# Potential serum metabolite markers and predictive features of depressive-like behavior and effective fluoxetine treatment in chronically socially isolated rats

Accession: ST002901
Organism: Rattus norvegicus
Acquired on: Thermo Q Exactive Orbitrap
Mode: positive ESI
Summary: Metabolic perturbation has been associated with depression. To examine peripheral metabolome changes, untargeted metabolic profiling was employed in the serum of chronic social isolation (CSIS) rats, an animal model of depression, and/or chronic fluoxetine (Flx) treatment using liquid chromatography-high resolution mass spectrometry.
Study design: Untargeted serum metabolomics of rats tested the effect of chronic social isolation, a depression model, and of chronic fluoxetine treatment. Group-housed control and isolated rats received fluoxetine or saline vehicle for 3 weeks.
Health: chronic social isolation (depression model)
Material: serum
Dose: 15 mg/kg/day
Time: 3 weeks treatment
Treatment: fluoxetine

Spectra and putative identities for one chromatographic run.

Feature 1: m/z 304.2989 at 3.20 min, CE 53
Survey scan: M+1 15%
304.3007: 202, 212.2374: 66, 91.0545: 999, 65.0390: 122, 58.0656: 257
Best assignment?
[M]+ of C21H38N: Benzododecinium, CCCCCCCCCCCC[N+](C)(C)Cc1ccccc1, or an isomer much like it. Class: Benzene and substituted derivatives.
Candidates for C21H38N [M]+, with the chance of each: Benzododecinium, CCCCCCCCCCCC[N+](C)(C)Cc1ccccc1, p=0.97; none of these, p=0.03
Assigned peaks: 304.3007 precursor; 212.2374 C14H30N+ loss of C7H8; 91.0545 C7H7+; 65.0390 C5H5+; 58.0656 C3H8N+

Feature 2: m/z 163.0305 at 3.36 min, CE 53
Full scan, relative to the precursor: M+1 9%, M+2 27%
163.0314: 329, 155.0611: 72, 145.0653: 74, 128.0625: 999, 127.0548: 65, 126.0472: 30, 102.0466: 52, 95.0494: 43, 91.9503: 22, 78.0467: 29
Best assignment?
Ion C10H8Cl+, likely [M+H]+ of C10H7Cl; structure open.
Candidates for C10H7Cl [M+H]+, with the chance of each: 1-Chloronaphthalene, Clc1cccc2ccccc12, p=0.30; 2-Chloronaphthalene, Clc1ccc2ccccc2c1, p=0.10; none of these, p=0.60
Assigned peaks: 163.0314 precursor; 128.0625 C10H8+•; 127.0548 C10H7+ loss of HCl

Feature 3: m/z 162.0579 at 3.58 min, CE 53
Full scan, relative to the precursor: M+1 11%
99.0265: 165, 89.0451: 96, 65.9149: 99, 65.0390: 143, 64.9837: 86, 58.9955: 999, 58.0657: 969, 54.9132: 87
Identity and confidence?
Ion C6H12NO2S+, likely [M+H]+ of C6H11NO2S; structure open.
Candidates for C6H11NO2S [M+H]+, with the chance of each: CC1(C)NC(C(=O)O)CS1, p=0.29; 2-ethyl-1,3-thiazolidine-4-carboxylic acid, CCC1NC(C(=O)O)CS1, p=0.24; 6-methylthiomorpholine-3-carboxylic acid, CC1CNC(C(=O)O)CS1, p=0.04; none of these, p=0.43
Assigned peaks: 99.0265 C5H7S+ loss of CH5NO2; 65.0390 C5H5+ loss of CH7NO2S; 58.9955 C2H3S+ loss of C4H9NO2; 58.0657 C3H8N+ loss of C3H4O2S

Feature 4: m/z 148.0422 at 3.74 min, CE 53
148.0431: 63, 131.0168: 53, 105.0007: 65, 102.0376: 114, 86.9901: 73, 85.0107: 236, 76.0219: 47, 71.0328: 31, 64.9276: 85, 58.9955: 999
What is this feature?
Ion formula C5H10NO2S+; adduct and structure open. Class: Carboxylic acids and derivatives.
Assigned peaks: 148.0431 precursor; 131.0168 C5H7O2S+ loss of NH3; 105.0007 C3H5O2S+ loss of C2H5N; 102.0376 C4H8NS+ loss of CH2O2; 86.9901 C3H3OS+ loss of C2H7NO; 85.0107 C4H5S+ loss of CH5NO2; 76.0219 C2H6NS+ loss of C3H4O2; 58.9955 C2H3S+ loss of C3H7NO2

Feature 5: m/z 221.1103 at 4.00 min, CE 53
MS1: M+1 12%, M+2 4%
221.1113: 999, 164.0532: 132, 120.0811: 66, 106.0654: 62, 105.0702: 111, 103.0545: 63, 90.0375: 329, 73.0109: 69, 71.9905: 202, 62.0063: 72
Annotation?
Neutral formula C12H16N2S ([M+H]+); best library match Xylazine, SMILES Cc1cccc(C)c1NC1=NCCCS1. (Benzenoids > Benzene and substituted derivatives).
Assigned peaks: 221.1113 precursor; 164.0532 C9H10NS+ loss of C3H7N; 120.0811 C8H10N+ (*Nc1c(C)cccc1C); 106.0654 C7H8N+ loss of C5H9NS; 105.0702 C8H9+ (*c1c(C)cccc1C); 103.0545 C8H7+ loss of C4H10N2S; 90.0375 C3H8NS+ loss of C9H9N; 73.0109 C3H5S+ loss of C9H12N2; 71.9905 C2H2NS+ loss of C10H15N; 62.0063 CH4NS+ loss of C11H13N

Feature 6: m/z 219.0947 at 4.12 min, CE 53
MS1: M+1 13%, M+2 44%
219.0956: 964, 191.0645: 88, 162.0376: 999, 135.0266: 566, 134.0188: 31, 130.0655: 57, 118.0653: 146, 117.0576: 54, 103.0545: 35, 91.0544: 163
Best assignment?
Ion C12H15N2S+, likely [M+H]+ of C12H14N2S; structure open.
Assigned peaks: 219.0956 precursor; 191.0645 C10H11N2S+ loss of C2H4; 162.0376 C9H8NS+ loss of C3H7N; 135.0266 C8H7S+ loss of C4H8N2; 130.0655 C9H8N+ loss of C3H7NS; 118.0653 C8H8N+ loss of C4H7NS; 91.0544 C7H7+ loss of C5H8N2S

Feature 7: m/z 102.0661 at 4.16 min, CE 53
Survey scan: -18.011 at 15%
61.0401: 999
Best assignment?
Ion formula C3H8N3O+; adduct and structure open.

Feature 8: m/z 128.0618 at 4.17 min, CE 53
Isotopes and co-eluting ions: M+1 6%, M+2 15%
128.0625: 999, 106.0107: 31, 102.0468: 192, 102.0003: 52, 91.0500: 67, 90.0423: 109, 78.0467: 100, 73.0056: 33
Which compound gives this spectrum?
Unassigned.

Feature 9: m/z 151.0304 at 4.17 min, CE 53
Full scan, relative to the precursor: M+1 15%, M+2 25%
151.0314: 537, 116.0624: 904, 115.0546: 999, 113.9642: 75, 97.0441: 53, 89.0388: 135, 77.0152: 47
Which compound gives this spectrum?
Ion formula C9H8Cl+; adduct and structure open.
Assigned peaks: 151.0314 precursor; 116.0624 C9H8+•; 115.0546 C9H7+ loss of HCl; 89.0388 C7H5+ loss of C2H3Cl

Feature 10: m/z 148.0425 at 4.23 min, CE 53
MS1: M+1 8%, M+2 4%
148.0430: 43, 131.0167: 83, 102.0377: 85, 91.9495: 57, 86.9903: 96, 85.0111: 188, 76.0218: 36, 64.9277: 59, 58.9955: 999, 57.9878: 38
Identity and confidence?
Ion formula C5H10NO2S+; adduct and structure open. Class: Carboxylic acids and derivatives.
Assigned peaks: 148.0430 precursor; 131.0167 C5H7O2S+ loss of NH3; 102.0377 C4H8NS+ loss of CH2O2; 86.9903 C3H3OS+ loss of C2H7NO; 85.0111 C4H5S+ loss of CH5NO2; 58.9955 C2H3S+ loss of C3H7NO2

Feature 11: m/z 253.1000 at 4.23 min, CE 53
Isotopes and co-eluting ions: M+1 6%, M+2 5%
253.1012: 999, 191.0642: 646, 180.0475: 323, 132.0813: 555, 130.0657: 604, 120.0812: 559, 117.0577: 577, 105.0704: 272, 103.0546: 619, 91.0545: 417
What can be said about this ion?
Ion C12H17N2O2S+, likely [M+H]+ of C12H16N2O2S; structure open.
Assigned peaks: 253.1012 precursor; 191.0642 C10H11N2S+ loss of C2H6O2; 180.0475 C9H10NOS+ loss of C3H7NO; 132.0813 C9H10N+ loss of C3H7NO2S; 130.0657 C9H8N+ loss of C3H9NO2S; 120.0812 C8H10N+ loss of C4H7NO2S; 117.0577 C8H7N+•; 105.0704 C8H9+ loss of C4H8N2O2S; 103.0546 C8H7+ loss of C4H10N2O2S; 91.0545 C7H7+ loss of C5H10N2O2S

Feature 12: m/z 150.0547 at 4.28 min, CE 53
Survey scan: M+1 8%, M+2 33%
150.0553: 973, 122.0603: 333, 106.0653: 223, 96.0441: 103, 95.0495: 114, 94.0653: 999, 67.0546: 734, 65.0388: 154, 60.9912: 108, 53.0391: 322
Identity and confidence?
Ion formula C8H8NO2+; adduct and structure open. Class: Pyridines and derivatives.
Assigned peaks: 150.0553 precursor; 122.0603 C7H8NO+ loss of CO; 106.0653 C7H8N+ loss of CO2; 96.0441 C5H6NO+ loss of C3H2O; 95.0495 C6H7O+ loss of C2HNO; 94.0653 C6H8N+ loss of C2O2; 67.0546 C5H7+ loss of C3HNO2; 65.0388 C5H5+ loss of C3H3NO2; 53.0391 C4H5+ loss of C4H3NO2

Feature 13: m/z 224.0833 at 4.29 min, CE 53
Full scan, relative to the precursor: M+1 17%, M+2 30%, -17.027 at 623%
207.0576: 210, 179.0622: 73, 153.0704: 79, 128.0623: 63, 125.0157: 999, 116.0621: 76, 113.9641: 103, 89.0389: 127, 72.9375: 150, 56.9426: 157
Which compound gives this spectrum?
Ion formula C12H15ClNO+; adduct and structure open.
Assigned peaks: 207.0576 C12H12ClO+ loss of NH3; 179.0622 C11H12Cl+ loss of CH3NO; 125.0157 C7H6Cl+ loss of C5H9NO; 89.0389 C7H5+ loss of C5H10ClNO

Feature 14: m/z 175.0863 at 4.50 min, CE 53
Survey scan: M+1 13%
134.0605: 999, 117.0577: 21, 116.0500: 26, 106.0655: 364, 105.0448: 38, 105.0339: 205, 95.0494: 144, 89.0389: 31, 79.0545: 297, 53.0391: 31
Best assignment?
Ion formula C10H11N2O+; adduct and structure open.
Assigned peaks: 134.0605 C8H8NO+ loss of C2H3N; 106.0655 C7H8N+ loss of C3H3NO; 105.0339 C7H5O+ loss of C3H6N2; 95.0494 C6H7O+ loss of C4H4N2; 79.0545 C6H7+ loss of C4H4N2O

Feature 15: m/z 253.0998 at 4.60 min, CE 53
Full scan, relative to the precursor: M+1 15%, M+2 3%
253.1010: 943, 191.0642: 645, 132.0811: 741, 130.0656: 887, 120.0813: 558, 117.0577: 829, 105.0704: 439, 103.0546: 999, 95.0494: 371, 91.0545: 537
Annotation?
Ion C12H17N2O2S+, likely [M+H]+ of C12H16N2O2S; structure open.
Assigned peaks: 253.1010 precursor; 191.0642 C10H11N2S+ loss of C2H6O2; 132.0811 C9H10N+ loss of C3H7NO2S; 130.0656 C9H8N+ loss of C3H9NO2S; 120.0813 C8H10N+ loss of C4H7NO2S; 117.0577 C8H7N+•; 105.0704 C8H9+ loss of C4H8N2O2S; 103.0546 C8H7+ loss of C4H10N2O2S; 95.0494 C6H7O+ loss of C6H10N2OS; 91.0545 C7H7+ loss of C5H10N2O2S

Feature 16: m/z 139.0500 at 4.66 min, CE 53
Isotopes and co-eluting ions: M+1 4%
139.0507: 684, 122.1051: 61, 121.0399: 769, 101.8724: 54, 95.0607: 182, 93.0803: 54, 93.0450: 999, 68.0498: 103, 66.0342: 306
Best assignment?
Neutral formula C6H6N2O2 ([M+H]+); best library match Urocanic acid, SMILES C(=CC(=O)O)c1cnc[nH]1.
Assigned peaks: 139.0507 precursor; 121.0399 C6H5N2O+ loss of H2O; 95.0607 C5H7N2+ loss of CO2; 93.0450 C5H5N2+ loss of CH2O2; 68.0498 C4H6N+ loss of C2HNO2; 66.0342 C4H4N+ loss of C2H3NO2

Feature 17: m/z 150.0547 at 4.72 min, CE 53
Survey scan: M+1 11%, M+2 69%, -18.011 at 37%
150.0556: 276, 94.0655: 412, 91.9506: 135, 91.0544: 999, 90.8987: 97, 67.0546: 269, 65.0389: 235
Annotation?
Ion formula C8H8NO2+; adduct and structure open.
Candidates for C8H9NO3 [M+H-H2O]+, with the chance of each: Pyridoxal, Cc1ncc(CO)c(C=O)c1O, p=0.30; none of these, p=0.70
Assigned peaks: 150.0556 precursor; 94.0655 C6H8N+ loss of C2O2; 91.0544 C7H7+ loss of CHNO2; 67.0546 C5H7+ loss of C3HNO2; 65.0389 C5H5+ loss of C3H3NO2

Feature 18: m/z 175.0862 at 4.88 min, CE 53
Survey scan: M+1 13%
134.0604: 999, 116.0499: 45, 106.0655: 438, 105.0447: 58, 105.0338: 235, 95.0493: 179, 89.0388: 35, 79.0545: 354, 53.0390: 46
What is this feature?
Ion formula C10H11N2O+; adduct and structure open.
Assigned peaks: 134.0604 C8H8NO+ loss of C2H3N; 116.0499 C8H6N+ loss of C2H5NO; 106.0655 C7H8N+ loss of C3H3NO; 105.0447 C6H5N2+ loss of C4H6O; 105.0338 C7H5O+ loss of C3H6N2; 95.0493 C6H7O+ loss of C4H4N2; 79.0545 C6H7+ loss of C4H4N2O; 53.0390 C4H5+ loss of C6H6N2O

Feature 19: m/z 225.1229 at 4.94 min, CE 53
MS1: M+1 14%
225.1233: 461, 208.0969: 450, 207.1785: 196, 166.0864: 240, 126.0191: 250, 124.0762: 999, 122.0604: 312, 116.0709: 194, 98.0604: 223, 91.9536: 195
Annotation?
Ion formula C11H17N2O3+; adduct and structure open.
Assigned peaks: 225.1233 precursor; 208.0969 C11H14NO3+ loss of NH3; 166.0864 C9H12NO2+ loss of C2H5NO; 126.0191 C5H4NO3+ loss of C6H13N; 124.0762 C7H10NO+ loss of C4H7NO2; 122.0604 C7H8NO+ loss of C4H9NO2; 116.0709 C5H10NO2+ loss of C6H7NO; 98.0604 C5H8NO+ loss of C6H9NO2

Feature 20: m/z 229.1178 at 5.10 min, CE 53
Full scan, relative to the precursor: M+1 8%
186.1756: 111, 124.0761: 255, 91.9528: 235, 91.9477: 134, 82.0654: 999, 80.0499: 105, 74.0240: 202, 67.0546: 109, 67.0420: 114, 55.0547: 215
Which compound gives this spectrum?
Ion formula C10H17N2O4+; adduct and structure open. Class: Carboxylic acids and derivatives.
Assigned peaks: 124.0761 C7H10NO+ loss of C3H7NO3; 82.0654 C5H8N+ loss of C5H9NO4; 80.0499 C5H6N+ loss of C5H11NO4; 74.0240 C2H4NO2+ loss of C8H13NO2; 67.0546 C5H7+ loss of C5H10N2O4; 55.0547 C4H7+ loss of C6H10N2O4

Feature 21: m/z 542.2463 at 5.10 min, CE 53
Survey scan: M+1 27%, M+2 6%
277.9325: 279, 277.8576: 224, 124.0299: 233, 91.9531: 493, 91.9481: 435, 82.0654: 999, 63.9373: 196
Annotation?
No confident match or formula.

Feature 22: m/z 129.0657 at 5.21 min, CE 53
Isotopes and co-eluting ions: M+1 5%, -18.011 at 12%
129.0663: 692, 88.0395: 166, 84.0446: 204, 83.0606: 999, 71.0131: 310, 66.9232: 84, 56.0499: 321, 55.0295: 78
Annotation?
Ion C5H9N2O2+, likely [M+H]+ of C5H8N2O2; structure open. Class: Carboxylic acids and derivatives.
Candidates for C5H8N2O2 [M+H]+, with the chance of each: 1,2,5,6-tetrahydropyrimidine-6-carboxylic acid, O=C(O)C1CC=NCN1, p=0.08; 2-methyl-4,5-dihydro-1H-imidazole-5-carboxylic acid, CC1=NCC(C(=O)O)N1, p=0.06; none of these, p=0.86
Assigned peaks: 129.0663 precursor; 88.0395 C3H6NO2+ loss of C2H3N; 84.0446 C4H6NO+ loss of CH3NO; 83.0606 C4H7N2+ loss of CH2O2; 71.0131 C3H3O2+ loss of C2H6N2; 56.0499 C3H6N+ loss of C2H3NO2; 55.0295 C2H3N2+ loss of C3H6O2

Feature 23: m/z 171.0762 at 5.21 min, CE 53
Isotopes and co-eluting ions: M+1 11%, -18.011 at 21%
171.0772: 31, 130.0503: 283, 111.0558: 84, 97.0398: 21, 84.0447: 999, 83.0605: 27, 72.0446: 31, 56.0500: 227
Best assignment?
Ion formula C7H11N2O3+; adduct and structure open.
Candidates, with the chance of each: Aceglutamide, CC(=O)NC(CCC(N)=O)C(=O)O as [M+H-H2O]+, p=0.09; CC(=O)NC(=O)C1CCC(=O)N1 as [M+H]+ (in silico), p=0.08; none of these, p=0.83
Assigned peaks: 171.0772 precursor; 130.0503 C5H8NO3+ loss of C2H3N; 111.0558 C5H7N2O+ loss of C2H4O2; 84.0447 C4H6NO+ loss of C3H5NO2; 56.0500 C3H6N+ loss of C4H5NO3

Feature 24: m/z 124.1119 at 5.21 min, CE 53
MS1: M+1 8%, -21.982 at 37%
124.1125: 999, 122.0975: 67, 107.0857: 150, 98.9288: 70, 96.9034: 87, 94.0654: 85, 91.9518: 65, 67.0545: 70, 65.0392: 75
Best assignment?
Ion formula C8H14N+; adduct and structure open.
Candidates for C8H13N [M+H]+, with the chance of each: 2,4-bis(ethenyl)pyrrolidine, C=CC1CNC(C=C)C1, p=0.11; 6-azatricyclo[5.2.0.02,5]nonane, C1CC2C1NC1CCC12, p=0.04; none of these, p=0.85
Assigned peaks: 124.1125 precursor; 107.0857 C8H11+ loss of NH3; 94.0654 C6H8N+ loss of C2H6; 67.0545 C5H7+ loss of C3H7N; 65.0392 C5H5+ loss of C3H9N

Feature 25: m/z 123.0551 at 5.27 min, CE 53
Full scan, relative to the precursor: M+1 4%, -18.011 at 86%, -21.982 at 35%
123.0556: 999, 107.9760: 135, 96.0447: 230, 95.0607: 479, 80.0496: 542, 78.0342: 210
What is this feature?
Ion C6H7N2O+, likely [M+H]+ of C6H6N2O; structure open.
Candidates for C6H6N2O [M+H]+, with the chance of each: Nicotinamide, NC(=O)c1cccnc1, p=0.41; Isonicotinamide, NC(=O)c1ccncc1, p=0.07; none of these, p=0.52
Assigned peaks: 123.0556 precursor; 96.0447 C5H6NO+ loss of HCN; 95.0607 C5H7N2+ loss of CO; 80.0496 C5H6N+ loss of HNCO; 78.0342 C5H4N+ loss of CH3NO

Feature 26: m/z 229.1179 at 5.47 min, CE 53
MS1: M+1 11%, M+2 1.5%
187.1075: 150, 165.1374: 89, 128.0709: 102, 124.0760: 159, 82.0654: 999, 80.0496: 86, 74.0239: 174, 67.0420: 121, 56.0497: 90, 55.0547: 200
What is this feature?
Ion formula C10H17N2O4+; adduct and structure open. Class: Carboxylic acids and derivatives.
Assigned peaks: 187.1075 C8H15N2O3+ loss of C2H2O; 128.0709 C6H10NO2+ loss of C4H7NO2; 124.0760 C7H10NO+ loss of C3H7NO3; 82.0654 C5H8N+ loss of C5H9NO4; 80.0496 C5H6N+ loss of C5H11NO4; 74.0239 C2H4NO2+ loss of C8H13NO2; 56.0497 C3H6N+ loss of C7H11NO4; 55.0547 C4H7+ loss of C6H10N2O4

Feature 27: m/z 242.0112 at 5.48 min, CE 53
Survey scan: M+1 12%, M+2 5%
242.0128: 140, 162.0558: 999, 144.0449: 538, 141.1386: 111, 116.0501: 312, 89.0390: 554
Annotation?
Ion C9H8NO5S+, likely [M+H]+ of C9H7NO5S; structure open.
Candidates for C9H7NO5S [M+H]+, with the chance of each: 2,8-Quinolinediol 2-sulfate, O=S(=O)(O)Oc1ccc2cccc(O)c2n1, p=0.07; O=S(=O)(O)Oc1cc(O)c2ccccc2n1 (in silico), p=0.04; none of these, p=0.89
Assigned peaks: 242.0128 precursor; 162.0558 C9H8NO2+ loss of SO3; 144.0449 C9H6NO+ loss of H2O4S; 116.0501 C8H6N+ loss of CH2O5S; 89.0390 C7H5+ loss of C2H3NO5S

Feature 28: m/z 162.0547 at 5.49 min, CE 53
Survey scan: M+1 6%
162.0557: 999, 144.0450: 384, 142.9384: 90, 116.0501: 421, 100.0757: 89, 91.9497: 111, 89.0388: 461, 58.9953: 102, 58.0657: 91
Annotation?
Ion formula C9H8NO2+; adduct and structure open.
Assigned peaks: 162.0557 precursor; 144.0450 C9H6NO+ loss of H2O; 116.0501 C8H6N+ loss of CH2O2; 89.0388 C7H5+ loss of C2H3NO2

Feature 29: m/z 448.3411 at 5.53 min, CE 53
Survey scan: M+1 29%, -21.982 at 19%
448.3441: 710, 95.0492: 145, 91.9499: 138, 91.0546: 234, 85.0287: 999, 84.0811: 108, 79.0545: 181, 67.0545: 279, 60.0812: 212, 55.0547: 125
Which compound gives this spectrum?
Tentative: CAR 20:4 (C27H45NO4, [M+H]+).
Assigned peaks: 448.3441 precursor; 91.0546 C7H7+; 85.0287 C4H5O2+; 84.0811 C5H10N+; 79.0545 C6H7+; 67.0545 C5H7+; 60.0812 C3H10N+; 55.0547 C4H7+

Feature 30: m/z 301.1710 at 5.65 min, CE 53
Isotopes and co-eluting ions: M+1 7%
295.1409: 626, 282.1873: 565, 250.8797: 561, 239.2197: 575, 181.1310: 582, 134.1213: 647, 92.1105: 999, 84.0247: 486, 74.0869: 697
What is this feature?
Not annotated.

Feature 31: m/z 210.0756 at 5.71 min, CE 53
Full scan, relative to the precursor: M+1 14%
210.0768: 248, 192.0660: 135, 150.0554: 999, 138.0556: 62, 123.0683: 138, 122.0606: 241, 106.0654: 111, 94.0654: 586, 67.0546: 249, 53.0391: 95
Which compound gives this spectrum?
Ion C10H12NO4+, likely [M+H]+ of C10H11NO4; structure open. Class: Pyridines and derivatives.
Candidates for C10H11NO4 [M+H]+, with the chance of each: (4-formyl-5-hydroxy-6-methyl-3-pyridinyl)methyl acetate, CC(=O)OCc1cnc(C)c(O)c1C=O (in silico), p=0.17; 3-(4-formyl-5-hydroxy-6-methyl-3-pyridinyl)propanoic acid, Cc1ncc(CCC(=O)O)c(C=O)c1O, p=0.05; none of these, p=0.78
Assigned peaks: 210.0768 precursor; 192.0660 C10H10NO3+ loss of H2O; 150.0554 C8H8NO2+ loss of C2H4O2; 138.0556 C7H8NO2+ loss of C3H4O2; 123.0683 C7H9NO+•; 122.0606 C7H8NO+ loss of C3H4O3; 106.0654 C7H8N+ loss of C3H4O4; 94.0654 C6H8N+ loss of C4H4O4; 67.0546 C5H7+ loss of C5H5NO4; 53.0391 C4H5+ loss of C6H7NO4

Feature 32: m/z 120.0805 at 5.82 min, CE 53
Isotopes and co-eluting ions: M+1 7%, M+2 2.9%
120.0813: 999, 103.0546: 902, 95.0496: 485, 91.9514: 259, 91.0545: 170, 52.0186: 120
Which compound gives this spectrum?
Ion formula C8H10N+; adduct and structure open.
Assigned peaks: 120.0813 precursor; 103.0546 C8H7+ loss of NH3; 91.0545 C7H7+ loss of CH3N; 52.0186 C3H2N+ loss of C5H8

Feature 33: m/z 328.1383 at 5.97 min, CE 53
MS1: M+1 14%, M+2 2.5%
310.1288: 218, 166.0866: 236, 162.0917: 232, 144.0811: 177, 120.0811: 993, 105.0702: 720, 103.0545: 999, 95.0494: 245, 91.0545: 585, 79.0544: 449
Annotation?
Ion C15H22NO7+, likely [M+H]+ of C15H21NO7; structure open.
Candidates for C15H21NO7 [M+H]+, with the chance of each: O=CC(NC(Cc1ccccc1)C(=O)O)C(O)C(O)C(O)CO, p=0.13; O=C(O)C(Cc1ccccc1)NC1OC(CO)C(O)C(O)C1O (in silico), p=0.05; none of these, p=0.82
Assigned peaks: 310.1288 C15H20NO6+ loss of H2O; 166.0866 C9H12NO2+ loss of C6H10O5; 162.0917 C10H12NO+ loss of C5H10O6; 144.0811 C10H10N+ loss of C5H12O7; 120.0811 C8H10N+; 105.0702 C8H9+; 103.0545 C8H7+; 95.0494 C6H7O+; 91.0545 C7H7+; 79.0544 C6H7+

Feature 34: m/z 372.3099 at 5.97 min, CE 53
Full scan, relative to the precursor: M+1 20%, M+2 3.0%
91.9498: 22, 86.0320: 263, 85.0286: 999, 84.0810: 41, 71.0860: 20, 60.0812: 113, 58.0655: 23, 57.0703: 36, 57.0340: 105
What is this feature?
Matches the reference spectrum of CAR 14:0: C21H41NO4, ion [M+H]+. The spectrum gives chain length, not branching or attachment site. Belongs to acylcarnitine.
Assigned peaks: 85.0286 C4H5O2+; 71.0860 C5H11+; 60.0812 C3H10N+; 58.0655 C3H8N+; 57.0703 C4H9+; 57.0340 C3H5O+

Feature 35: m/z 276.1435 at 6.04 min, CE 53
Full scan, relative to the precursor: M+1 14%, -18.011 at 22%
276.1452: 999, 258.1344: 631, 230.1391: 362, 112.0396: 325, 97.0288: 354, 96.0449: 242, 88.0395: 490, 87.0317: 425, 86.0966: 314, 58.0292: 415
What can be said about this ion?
Ion formula C12H22NO6+; adduct and structure open. Class: Carboxylic acids and derivatives.
Candidates for C12H23NO7 [M+H-H2O]+, with the chance of each: CC(C)CC(NC(C=O)C(O)C(O)C(O)CO)C(=O)O, p=0.07; CCC(C)C(NC(C=O)C(O)C(O)C(O)CO)C(=O)O (in silico), p=0.05; none of these, p=0.88
Assigned peaks: 276.1452 precursor; 258.1344 C12H20NO5+ loss of H2O; 230.1391 C11H20NO4+ loss of CH2O2; 112.0396 C5H6NO2+ loss of C7H16O4; 97.0288 C5H5O2+ loss of C7H17NO4; 96.0449 C5H6NO+ loss of C7H16O5; 88.0395 C3H6NO2+ loss of C9H16O4; 86.0966 C5H12N+ loss of C7H10O6; 58.0292 C2H4NO+

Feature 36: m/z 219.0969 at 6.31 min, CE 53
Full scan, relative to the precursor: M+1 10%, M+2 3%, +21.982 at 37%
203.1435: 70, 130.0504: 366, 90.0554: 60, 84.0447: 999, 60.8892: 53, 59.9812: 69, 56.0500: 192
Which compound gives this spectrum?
Ion C8H15N2O5+, likely [M+H]+ of C8H14N2O5; structure open.
Candidates for C8H14N2O5 [M+H]+, with the chance of each: Alanine glutamate, CC(N)C(=O)NC(CCC(=O)O)C(=O)O, p=0.30; CC(NC(=O)CCC(N)C(=O)O)C(=O)O, p=0.13; N-lactoylglutamine, CC(O)C(=O)NC(CCC(N)=O)C(=O)O, p=0.06; none of these, p=0.51
Assigned peaks: 130.0504 C5H8NO3+ loss of C3H7NO2; 90.0554 C3H8NO2+ loss of C5H7NO3; 84.0447 C4H6NO+ loss of C4H9NO4; 56.0500 C3H6N+ loss of C5H9NO5

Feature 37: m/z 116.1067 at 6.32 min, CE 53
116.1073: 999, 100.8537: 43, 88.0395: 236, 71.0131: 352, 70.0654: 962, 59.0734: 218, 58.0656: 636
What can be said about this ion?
Ion formula C6H14NO+; adduct and structure open.
Assigned peaks: 116.1073 precursor; 70.0654 C4H8N+ loss of C2H6O; 58.0656 C3H8N+ loss of C3H6O

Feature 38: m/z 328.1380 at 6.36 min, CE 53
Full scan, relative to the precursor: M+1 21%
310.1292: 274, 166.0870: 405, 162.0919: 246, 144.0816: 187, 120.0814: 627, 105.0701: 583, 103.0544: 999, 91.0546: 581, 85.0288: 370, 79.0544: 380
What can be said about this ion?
Ion C15H22NO7+, likely [M+H]+ of C15H21NO7; structure open.
Candidates for C15H21NO7 [M+H]+, with the chance of each: O=CC(NC(Cc1ccccc1)C(=O)O)C(O)C(O)C(O)CO, p=0.13; O=C(O)C(Cc1ccccc1)NC1OC(CO)C(O)C(O)C1O (in silico), p=0.05; none of these, p=0.82
Assigned peaks: 310.1292 C15H20NO6+ loss of H2O; 166.0870 C9H12NO2+ loss of C6H10O5; 162.0919 C10H12NO+ loss of C5H10O6; 144.0816 C10H10N+ loss of C5H12O7; 120.0814 C8H10N+; 105.0701 C8H9+; 103.0544 C8H7+; 91.0546 C7H7+; 85.0288 C4H5O2+; 79.0544 C6H7+
